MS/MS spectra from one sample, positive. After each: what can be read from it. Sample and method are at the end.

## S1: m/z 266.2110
43.0534 45 C3H7+
57.0695 85 C4H9+
108.0796 69 C7H10N+
126.0912 346 C7H12NO+
139.0631 39
154.0854 122 C8H12NO2+
224.2017 41 C14H26NO+ loss of C2H2O
234.1856 49 C15H24NO+ loss of CH4O
238.2168 999 C15H28NO+ loss of CO
266.2112 208 precursor
Interpretation: Ion formula C16H28NO2+; adduct and structure open. RT 5.2 min.

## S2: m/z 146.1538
41.0380 57 C3H5+
43.0535 457 C3H7+
55.0540 13
57.0698 999 C4H9+ loss of C4H11NO
71.0853 538 C5H11+ loss of C3H9NO
106.0038 20
146.1542 416 precursor
Interpretation: Ion formula C8H20NO+; adduct and structure open. Class: Organonitrogen compounds. RT 4.9 min.

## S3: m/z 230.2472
41.0384 60 C3H5+
43.0536 602 C3H7+
55.0539 11
57.0698 999 C4H9+
69.0697 14
71.0855 296 C5H11+
85.1005 139 C6H13+
230.2474 25 precursor
Interpretation: Ion formula C14H32NO+; adduct and structure open. RT 5.1 min.

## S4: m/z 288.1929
43.0534 999 C3H7+
82.9804 221
108.0569 237 C7H8O+•
118.0652 259 C8H8N+
161.0434 271 C7H8NNaO2+•
166.0820 237
172.0654 260
187.1459 290
258.2244 230
273.1689 373 C15H24NNaO2+•
Interpretation: Ion formula C16H27NNaO2+; adduct and structure open. Another ion of the same compound would help confirm this. RT 5.1 min.

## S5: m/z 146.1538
41.0384 253 C3H5+
43.0534 999 C3H7+
55.0538 13
57.0697 701 C4H9+ loss of C4H11NO
71.0858 94 C5H11+ loss of C3H9NO
84.9598 12
106.0040 12
Interpretation: Ion formula C8H20NO+; adduct and structure open. RT 5.2 min.

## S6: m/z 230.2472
43.0536 64 C3H7+
55.0539 7
57.0698 236 C4H9+
69.0701 11 C5H9+
71.0853 122 C5H11+
85.1007 82 C6H13+
230.2482 999 precursor
Interpretation: Ion formula C14H32NO+; adduct and structure open. RT 5.1 min.

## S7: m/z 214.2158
41.0380 412 C3H5+
42.0334 92 C2H4N+
43.0169 101 C2H3O+
43.0534 999 C3H7+
55.0540 30
55.9343 33
57.0697 660 C4H9+
60.0444 143 C2H6NO+
100.9321 36
131.0164 37
Interpretation: C13H28NO+; most likely C13H27NO as [M+H]+. No structure assigned. RT 5.1 min.

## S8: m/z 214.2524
41.0383 431 C3H5+
42.0338 20
43.0174 59
43.0535 999 C3H7+
57.0695 395 C4H9+
60.0444 110
82.9810 54
84.0797 39
85.0626 25
102.0916 86
Interpretation: Ion formula C14H32N+; adduct and structure open. Class: Organonitrogen compounds. RT 5.1 min.

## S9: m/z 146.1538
41.0385 280 C3H5+
43.0536 999 C3H7+
55.0540 53 C4H7+ loss of C4H13NO
57.0698 971 C4H9+ loss of C4H11NO
64.9774 21
71.0857 96 C5H11+ loss of C3H9NO
Interpretation: Ion formula C8H20NO+; adduct and structure open. Class: Organonitrogen compounds. RT 4.9 min.

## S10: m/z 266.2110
41.0383 411 C3H5+
43.0535 999 C3H7+
55.0539 238 C4H7+
57.0696 759 C4H9+
81.0691 611 C6H9+
108.0803 700 C7H10N+
109.0650 293 C7H9O+
111.0674 216
126.0912 781 C7H12NO+
139.0625 344 C7H9NO2+•
Interpretation: C16H28NO2+; most likely C16H27NO2 as [M+H]+. No structure assigned. RT 5.2 min.

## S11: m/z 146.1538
41.0384 999 C3H5+
41.0630 13
43.0171 23
43.0537 655 C3H7+
55.0539 69 C4H7+ loss of C4H13NO
57.0696 108 C4H9+ loss of C4H11NO
62.9280 10
64.9259 11
Interpretation: Ion formula C8H20NO+; adduct and structure open. RT 5.0 min.

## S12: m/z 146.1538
41.0386 67 C3H5+
43.0535 377 C3H7+
55.0538 10
57.0698 999 C4H9+ loss of C4H11NO
71.0855 590 C5H11+ loss of C3H9NO
146.1541 399 precursor
Interpretation: Ion formula C8H20NO+; adduct and structure open. Class: Organonitrogen compounds. RT 5.1 min.

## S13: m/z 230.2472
41.0384 52 C3H5+
43.0535 652 C3H7+
55.0539 19
57.0698 999 C4H9+
69.0693 16
71.0855 350 C5H11+
85.1007 152 C6H13+
230.2475 26 precursor
Interpretation: Ion formula C14H32NO+; adduct and structure open. RT 5.1 min.

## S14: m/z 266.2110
41.0383 426 C3H5+
43.0535 999 C3H7+
55.0539 208 C4H7+
57.0698 525 C4H9+
81.0695 552 C6H9+
108.0803 563 C7H10N+
109.0645 307 C7H9O+
111.0675 229
126.0911 507 C7H12NO+
139.0628 227 C7H9NO2+•
Interpretation: C16H28NO2+; most likely C16H27NO2 as [M+H]+. No structure assigned. RT 5.2 min.

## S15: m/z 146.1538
41.0384 307 C3H5+
43.0535 999 C3H7+
57.0697 695 C4H9+ loss of C4H11NO
62.9820 16
64.9777 32
71.0854 133 C5H11+ loss of C3H9NO
106.0046 18
Interpretation: Ion formula C8H20NO+; adduct and structure open. Class: Organonitrogen compounds. RT 5.0 min.

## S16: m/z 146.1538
41.0383 351 C3H5+
43.0536 999 C3H7+
55.0542 20
57.0696 746 C4H9+ loss of C4H11NO
64.9762 20
71.0845 117 C5H11+ loss of C3H9NO
84.9582 13
86.9533 12
105.0676 11
Interpretation: Ion formula C8H20NO+; adduct and structure open. Class: Organonitrogen compounds. RT 5.0 min.

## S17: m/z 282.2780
43.0170 25
69.0695 46 C5H9+
73.0646 289 C4H9O+
81.0690 61 C6H9+
96.0799 84 C6H10N+
125.0605 29
130.1594 27
210.2229 56
264.2691 999 C18H34N+ loss of H2O
282.2791 234 precursor
Interpretation: Ion formula C18H36NO+; adduct and structure open. RT 4.9 min.

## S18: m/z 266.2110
43.0534 65 C3H7+
57.0696 86 C4H9+
71.0852 39
108.0803 69 C7H10N+
111.0800 38
126.0912 389 C7H12NO+
154.0860 159 C8H12NO2+
224.2009 62 C14H26NO+ loss of C2H2O
238.2173 999 C15H28NO+ loss of CO
266.2114 209 precursor
Interpretation: Ion formula C16H28NO2+; adduct and structure open. RT 5.2 min.

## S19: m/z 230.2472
41.0382 5
43.0536 62 C3H7+
55.0539 7
57.0697 217 C4H9+
69.0698 10 C5H9+
71.0854 125 C5H11+
83.0847 7
85.1007 73 C6H13+
212.2375 5
230.2483 999 precursor
Interpretation: Ion formula C14H32NO+; adduct and structure open. RT 5.1 min.

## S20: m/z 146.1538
41.0383 999 C3H5+
43.0537 734 C3H7+
55.0537 35
57.0696 81 C4H9+ loss of C4H11NO
62.9816 35
64.9784 118
76.0281 11
Interpretation: Ion formula C8H20NO+; adduct and structure open. RT 4.9 min.

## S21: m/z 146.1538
41.0383 240 C3H5+
43.0535 999 C3H7+
55.0538 14
57.0698 574 C4H9+ loss of C4H11NO
71.0854 92 C5H11+ loss of C3H9NO
Interpretation: Ion formula C8H20NO+; adduct and structure open. RT 5.1 min.

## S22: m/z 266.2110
41.0384 400 C3H5+
43.0536 999 C3H7+
57.0698 430 C4H9+
81.0697 426 C6H9+
108.0808 447 C7H10N+
109.0651 325 C7H9O+
111.0673 213
124.0760 170 C7H10NO+
126.0913 531 C7H12NO+
139.0630 239 C7H9NO2+•
Interpretation: C16H28NO2+; most likely C16H27NO2 as [M+H]+. No structure assigned. RT 5.1 min.

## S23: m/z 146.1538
41.0380 45 C3H5+
43.0536 282 C3H7+
57.0697 999 C4H9+ loss of C4H11NO
69.0697 32
71.0854 575 C5H11+ loss of C3H9NO
106.0045 17
146.1541 294 precursor
Interpretation: Ion formula C8H20NO+; adduct and structure open. Class: Organonitrogen compounds. RT 5.0 min.

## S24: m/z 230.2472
43.0535 52 C3H7+
55.0539 7
57.0698 214 C4H9+
69.0700 7
71.0856 126 C5H11+
83.0855 5
85.1008 79 C6H13+
97.1012 5
230.2486 999 precursor
Interpretation: Ion formula C14H32NO+; adduct and structure open. RT 5.1 min.

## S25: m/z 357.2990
43.0535 279 C3H7+
55.0541 999 C4H7+
57.0331 218 C3H5O+
57.0696 411 C4H9+
67.0540 290 C5H7+
69.0697 505 C5H9+
79.0554 181
81.0698 277 C6H9+
83.0846 232 C6H11+
95.0854 286 C7H11+
Interpretation: C21H41O4+; most likely C21H40O4 as [M+H]+. No structure assigned. Class: Glycerolipids. RT 5.1 min.

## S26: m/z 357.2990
57.0331 102
83.0846 103 C6H11+
95.0853 65 C7H11+
97.1012 65 C7H13+
121.1006 55 C9H13+
135.1163 81 C10H15+
247.2419 284 C18H31+
265.2527 691 C18H33O+ loss of C3H8O3
339.2886 619 C21H39O3+ loss of H2O
357.3000 999 precursor
Interpretation: C21H40O4, [M+H]+: MG 18:1 or an isomer (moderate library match). Class: monoacylglycerol. RT 5.1 min.

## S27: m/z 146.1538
41.0378 42 C3H5+
43.0536 388 C3H7+
57.0697 999 C4H9+ loss of C4H11NO
58.0715 16
71.0854 494 C5H11+ loss of C3H9NO
106.0046 16
146.1541 361 precursor
Interpretation: Ion formula C8H20NO+; adduct and structure open. Class: Organonitrogen compounds. RT 5.2 min.

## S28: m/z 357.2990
57.0330 521 C3H5O+
57.0696 466 C4H9+
69.0699 778 C5H9+
83.0848 876 C6H11+
95.0857 872 C7H11+
97.1012 901 C7H13+
109.1008 448 C8H13+
135.1167 555 C10H15+
265.2530 999 C18H33O+ loss of C3H8O3
339.2870 528 C21H39O3+ loss of H2O
Interpretation: Lipid MG 18:1 (C21H40O4, [M+H]+); chains and positions are not fixed. RT 5.1 min.

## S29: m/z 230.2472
41.0383 55 C3H5+
43.0537 628 C3H7+
55.0539 34
57.0698 999 C4H9+
69.0698 23
71.0855 266 C5H11+
85.1006 152 C6H13+
230.2479 36 precursor
Interpretation: Ion formula C14H32NO+; adduct and structure open. RT 5.1 min.

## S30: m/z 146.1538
41.0382 55 C3H5+
43.0535 474 C3H7+
55.0538 12
57.0697 999 C4H9+ loss of C4H11NO
71.0854 559 C5H11+ loss of C3H9NO
106.0040 27
146.1544 370 precursor
Interpretation: Ion formula C8H20NO+; adduct and structure open. RT 5.1 min.

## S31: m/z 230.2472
41.0382 49 C3H5+
43.0534 619 C3H7+
55.0538 19
57.0697 999 C4H9+
69.0696 17
71.0854 312 C5H11+
85.1004 160 C6H13+
230.2464 37 precursor
Interpretation: Ion formula C14H32NO+; adduct and structure open. RT 5.2 min.

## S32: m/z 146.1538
41.0384 999 C3H5+
43.0536 673 C3H7+
55.0550 21
57.0697 117 C4H9+ loss of C4H11NO
64.9788 21
Interpretation: Ion formula C8H20NO+; adduct and structure open. RT 5.1 min.

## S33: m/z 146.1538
41.0384 310 C3H5+
43.0536 999 C3H7+
55.0539 12
57.0697 828 C4H9+ loss of C4H11NO
64.9775 12
71.0847 88 C5H11+ loss of C3H9NO
106.0047 16
Interpretation: Ion formula C8H20NO+; adduct and structure open. Class: Organonitrogen compounds. RT 5.0 min.

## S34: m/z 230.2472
41.0382 67 C3H5+
43.0536 617 C3H7+
55.0539 14
57.0699 999 C4H9+
69.0698 17
71.0856 377 C5H11+
85.1008 137 C6H13+
230.2477 23 precursor
Interpretation: Ion formula C14H32NO+; adduct and structure open. RT 5.1 min.

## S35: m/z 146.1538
41.0384 279 C3H5+
42.0342 10
43.0535 999 C3H7+
55.0538 13
57.0698 662 C4H9+ loss of C4H11NO
71.0850 113 C5H11+ loss of C3H9NO
106.0047 18
Interpretation: Ion formula C8H20NO+; adduct and structure open. Class: Organonitrogen compounds. RT 5.1 min.

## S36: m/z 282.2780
73.0641 90 C4H9O+
83.0846 13 C6H11+
96.0791 19
97.1000 17 C7H13+
153.0531 15
210.2209 89 C14H28N+ loss of C4H8O
250.2124 11
262.1438 22
264.2690 179 C18H34N+ loss of H2O
282.2795 999 precursor
Interpretation: Ion formula C18H36NO+; adduct and structure open. RT 4.9 min.

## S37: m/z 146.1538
41.0383 82 C3H5+
43.0536 333 C3H7+
57.0697 999 C4H9+ loss of C4H11NO
71.0852 582 C5H11+ loss of C3H9NO
106.0048 21
146.1539 350 precursor
Interpretation: Ion formula C8H20NO+; adduct and structure open. Class: Organonitrogen compounds. RT 5.0 min.

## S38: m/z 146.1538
41.0386 59 C3H5+
43.0535 541 C3H7+
57.0698 999 C4H9+ loss of C4H11NO
69.0685 16
71.0854 685 C5H11+ loss of C3H9NO
106.0047 29
146.1542 440 precursor
Interpretation: Ion formula C8H20NO+; adduct and structure open. Class: Organonitrogen compounds. RT 5.0 min.

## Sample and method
Mass spectrometer: 6540 Q-TOF LC/MS
Run details: run type: blank
Dataset: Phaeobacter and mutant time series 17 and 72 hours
Tags: Marine, Bacteria, Phaeobacter, Tropodithietic acid
